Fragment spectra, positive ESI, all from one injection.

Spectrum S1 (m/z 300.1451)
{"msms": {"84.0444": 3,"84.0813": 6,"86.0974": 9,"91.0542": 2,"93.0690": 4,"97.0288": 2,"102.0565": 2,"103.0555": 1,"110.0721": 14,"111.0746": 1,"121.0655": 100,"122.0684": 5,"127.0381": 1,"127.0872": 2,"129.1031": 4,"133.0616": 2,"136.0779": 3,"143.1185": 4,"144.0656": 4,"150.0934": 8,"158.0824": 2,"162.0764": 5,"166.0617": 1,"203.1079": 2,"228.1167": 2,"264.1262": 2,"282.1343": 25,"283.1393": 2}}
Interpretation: Likely formula C14H21NO6 ([M+H]+, ion C14H22NO6+). (p = 0.97). RT 0.9 min.
Assigned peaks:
- 84.0813 = C5H10N+
- 86.0974 = C5H12N+
- 121.0655 = C8H9O+
- 144.0656 = C6H10NO3+
- 162.0764 = C6H12NO4+
- 282.1343 = C14H20NO5+

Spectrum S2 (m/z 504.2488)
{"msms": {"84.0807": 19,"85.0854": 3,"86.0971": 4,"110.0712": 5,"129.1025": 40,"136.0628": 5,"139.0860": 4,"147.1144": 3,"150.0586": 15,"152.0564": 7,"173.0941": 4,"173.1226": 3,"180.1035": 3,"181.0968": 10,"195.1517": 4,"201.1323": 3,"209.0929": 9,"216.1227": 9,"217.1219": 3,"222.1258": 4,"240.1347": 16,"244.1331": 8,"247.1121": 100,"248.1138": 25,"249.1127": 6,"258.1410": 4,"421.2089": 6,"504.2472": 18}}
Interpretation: Likely formula C21H37N5O7S ([M+H]+, ion C21H38N5O7S+). (p = 0.94). RT 1.1 min.
Chance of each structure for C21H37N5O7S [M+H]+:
- CSCCC(NC(=O)C1CCCN1C(=O)C(CCC(=O)O)NC(=O)C(N)CCCCN)C(=O)O (in silico) 7%
- CSCCC(NC(=O)C1CCCN1C(=O)C(CCCCN)NC(=O)C(N)CCC(=O)O)C(=O)O (in silico) 7%
- other 86%
Assigned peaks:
- 84.0807 = C5H10N+
- 110.0712 = C5H8N3+
- 129.1025 = C6H13N2O+
- 150.0586 = C5H12NO2S+
- 152.0564 = C5H6N5O+
- 181.0968 = C9H13N2O2+
- 209.0929 = C10H13N2O3+
- 216.1227 = C10H18NO4+
- 240.1347 = C11H18N3O3+
- 244.1331 = C15H18NO2+
- 504.2472 = C21H38N5O7S+ precursor

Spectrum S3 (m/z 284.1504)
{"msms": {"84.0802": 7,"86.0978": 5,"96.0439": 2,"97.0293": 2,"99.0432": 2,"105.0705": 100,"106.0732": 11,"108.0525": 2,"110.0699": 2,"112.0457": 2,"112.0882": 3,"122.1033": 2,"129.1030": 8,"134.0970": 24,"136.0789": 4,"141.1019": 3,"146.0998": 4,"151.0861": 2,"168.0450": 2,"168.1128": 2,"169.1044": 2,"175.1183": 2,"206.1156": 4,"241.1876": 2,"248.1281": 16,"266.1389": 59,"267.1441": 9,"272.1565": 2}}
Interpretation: Likely formula C14H21NO5 ([M+H]+, ion C14H22NO5+). (p = 0.95). RT 1.4 min.
Chance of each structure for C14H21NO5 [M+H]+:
- 3,4,5,6-tetrahydroxy-2-(2-phenylethylamino)hexanal, O=CC(NCCc1ccccc1)C(O)C(O)C(O)CO 14%
- OCC1OC(O)(CNCCc2ccccc2)C(O)C1O (in silico) 5%
- OC1COC(O)(CNCCc2ccccc2)C(O)C1O (in silico) 5%
- OCC1(O)OC(CNCCc2ccccc2)C(O)C1O 3%
- other 73%
Assigned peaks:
- 84.0802 = C5H10N+
- 105.0705 = C8H9+
- 134.0970 = C9H12N+
- 248.1281 = C14H18NO3+
- 266.1389 = C14H20NO4+

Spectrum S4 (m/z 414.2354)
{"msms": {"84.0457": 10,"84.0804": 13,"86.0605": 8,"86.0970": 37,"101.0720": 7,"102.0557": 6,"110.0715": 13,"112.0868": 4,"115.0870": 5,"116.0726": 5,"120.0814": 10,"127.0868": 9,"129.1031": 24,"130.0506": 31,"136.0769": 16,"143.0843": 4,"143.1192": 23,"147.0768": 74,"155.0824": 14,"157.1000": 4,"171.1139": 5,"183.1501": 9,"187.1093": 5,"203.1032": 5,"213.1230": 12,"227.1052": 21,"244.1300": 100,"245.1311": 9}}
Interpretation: Likely formula C18H31N5O6 ([M+H]+, ion C18H32N5O6+). Likely class: Polypeptides. (p = 0.92). RT 2.3 min.
Assigned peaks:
- 84.0804 = C5H10N+
- 86.0605 = C4H8NO+
- 86.0970 = C5H12N+
- 102.0557 = C4H8NO2+
- 110.0715 = C5H8N3+
- 112.0868 = C5H10N3+
- 115.0870 = C5H11N2O+
- 120.0814 = C8H10N+
- 127.0868 = C6H11N2O+
- 129.1031 = C6H13N2O+
- 130.0506 = C5H8NO3+
- 147.0768 = C5H11N2O3+
- 155.0824 = C7H11N2O2+
- 183.1501 = C10H19N2O+
- 203.1032 = C8H15N2O4+
- 213.1230 = C10H17N2O3+
- 227.1052 = C13H13N3O+•
- 244.1300 = C10H18N3O4+

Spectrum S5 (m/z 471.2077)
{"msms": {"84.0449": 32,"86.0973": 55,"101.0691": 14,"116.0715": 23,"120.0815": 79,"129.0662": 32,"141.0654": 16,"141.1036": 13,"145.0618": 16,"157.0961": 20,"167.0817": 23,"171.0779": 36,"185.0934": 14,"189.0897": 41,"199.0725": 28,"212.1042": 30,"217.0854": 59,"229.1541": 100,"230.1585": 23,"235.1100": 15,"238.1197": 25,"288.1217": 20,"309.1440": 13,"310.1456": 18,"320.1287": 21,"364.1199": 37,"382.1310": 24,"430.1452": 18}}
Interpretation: Formula C22H24F2N8O2 ([M+H]+), rings plus double bonds: 14. No structure assigned. RT 2.9 min.
Assigned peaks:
- 84.0449 = C4H6NO+
- 86.0973 = C5H12N+
- 116.0715 = C5H10NO2+
- 129.0662 = C5H9N2O2+
- 141.0654 = C6H9N2O2+
- 167.0817 = C8H11N2O2+
- 199.0725 = C9H7N6+
- 212.1042 = C7H11FN7+
- 217.0854 = C6H10FN6O2+
- 238.1197 = C9H13FN7+
- 288.1217 = C12H14N7O2+
- 320.1287 = C18H15FN5+
- 364.1199 = C19H15FN5O2+
- 382.1310 = C17H15FN8O2+•

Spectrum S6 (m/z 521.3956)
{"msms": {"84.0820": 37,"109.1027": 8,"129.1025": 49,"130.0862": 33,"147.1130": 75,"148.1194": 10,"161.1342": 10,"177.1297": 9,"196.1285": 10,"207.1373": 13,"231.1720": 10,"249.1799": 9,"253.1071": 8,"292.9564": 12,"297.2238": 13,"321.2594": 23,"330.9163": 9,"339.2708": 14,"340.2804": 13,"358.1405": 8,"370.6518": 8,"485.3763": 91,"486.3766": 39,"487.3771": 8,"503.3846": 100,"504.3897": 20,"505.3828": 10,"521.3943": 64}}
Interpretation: Lys-DCA, CC(CCC(=O)NC(CCCCN)C(=O)O)C1CCC2C3CCC4CC(O)CCC4(C)C3CC(O)C12C or a close isomer (C30H52N2O5, [M+H]+). Likely class: Steroids and steroid derivatives. (p = 0.91). RT 3.9 min.
Chance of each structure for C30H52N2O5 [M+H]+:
- Lys-DCA, CC(CCC(=O)NC(CCCCN)C(=O)O)C1CCC2C3CCC4CC(O)CCC4(C)C3CC(O)C12C 14%
- CC(CCC(=O)NCCCCC(N)C(=O)O)C1CCC2C3CCC4CC(O)CCC4(C)C3CC(O)C12C 3%
- other 83%
Assigned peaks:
- 129.1025 = C6H13N2O+
- 130.0862 = C6H12NO2+
- 147.1130 = C6H15N2O2+
- 207.1373 = C13H19O2+
- 249.1799 = C11H25N2O4+
- 253.1071 = C13H17O5+
- 485.3763 = C30H49N2O3+
- 503.3846 = C30H51N2O4+
- 521.3943 = C30H53N2O5+ precursor

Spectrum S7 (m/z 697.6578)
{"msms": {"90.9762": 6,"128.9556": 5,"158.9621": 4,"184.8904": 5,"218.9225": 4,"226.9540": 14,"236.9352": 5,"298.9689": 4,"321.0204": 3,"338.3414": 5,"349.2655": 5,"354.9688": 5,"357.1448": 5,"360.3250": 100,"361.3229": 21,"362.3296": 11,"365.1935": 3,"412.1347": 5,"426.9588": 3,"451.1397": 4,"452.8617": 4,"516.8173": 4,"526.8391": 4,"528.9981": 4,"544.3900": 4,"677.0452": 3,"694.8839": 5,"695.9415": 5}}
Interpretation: Ion formula C44H86N2NaO2+; adduct and structure open. (p = 0.99). RT 6.5 min.
Assigned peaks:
- 338.3414 = C22H44NO+
- 361.3229 = C23H41N2O+

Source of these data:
Organism or sample type: Enterococcus faecium
Instrument: maXis
Study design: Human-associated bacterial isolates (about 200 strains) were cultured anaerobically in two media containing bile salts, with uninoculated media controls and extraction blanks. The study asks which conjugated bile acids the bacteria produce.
Sample: material: bacterial culture; method: polar C18 reverse phase, positive ESI, maXis Q-ToF; medium: reinforced clostridial medium with bile salts; time: 72 h anaerobic incubation; strain: Enterococcus faecium ERV165; extract: methanol
Project: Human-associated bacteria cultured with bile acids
